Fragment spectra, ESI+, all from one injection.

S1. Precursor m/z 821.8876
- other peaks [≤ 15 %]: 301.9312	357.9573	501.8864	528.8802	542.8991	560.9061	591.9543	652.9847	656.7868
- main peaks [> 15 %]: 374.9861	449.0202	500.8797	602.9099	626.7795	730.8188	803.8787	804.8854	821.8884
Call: Formula C19H26I3N3O9, ion [M+H]+. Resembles Iohexol (OCC(O)CN(C(C)=O)c1c(I)c(C(=O)NCC(O)CO)c(I)c(C(=O)NCC(O)CO)c1I) but not peak for peak; possibly an isomer. tR 65 s.

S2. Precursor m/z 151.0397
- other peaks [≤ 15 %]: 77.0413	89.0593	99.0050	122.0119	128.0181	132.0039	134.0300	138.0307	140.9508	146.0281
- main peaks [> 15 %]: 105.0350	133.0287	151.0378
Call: Ion C8H7O3+, likely [M+H]+ of C8H6O3; structure open. tR 118 s.
Structure candidates for C8H6O3 [M+H]+, most likely first: 0.16 2-carboxybenzaldehyde, O=Cc1ccccc1C(=O)O; 0.11 3-hydroxyisobenzofuran-1(3H)-one, O=C1OC(O)c2ccccc21; 0.06 4-Carboxybenzaldehyde, O=Cc1ccc(C(=O)O)cc1; 0.06 1H-2,3-benzodioxin-4-one, O=C1OOCc2ccccc21; 0.04 3-formylbenzoic acid, O=Cc1cccc(C(=O)O)c1; 0.57 other

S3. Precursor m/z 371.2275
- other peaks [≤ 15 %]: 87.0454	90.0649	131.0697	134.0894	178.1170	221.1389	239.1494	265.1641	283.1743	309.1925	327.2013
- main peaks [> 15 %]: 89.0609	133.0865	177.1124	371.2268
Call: Best structure, with high confidence: Octaethylene glycol, OCCOCCOCCOCCOCCOCCOCCOCCO (C16H34O9, [M+H]+). Likely class: Organooxygen compounds. tR 160 s.
Structure candidates for C16H34O9 [M+H]+, most likely first: 0.90 Octaethylene glycol, OCCOCCOCCOCCOCCOCCOCCOCCO; 0.10 other

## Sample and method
Organism: Homo sapiens
Acquired on: maXis impact HD
Material: stool (fecal swab)
Extract: 90% ethanol-water
Method: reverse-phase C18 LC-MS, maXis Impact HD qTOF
Title: American Gut Phase 1 - Metabolomics
Tags: human, stool, fecal, metabolome
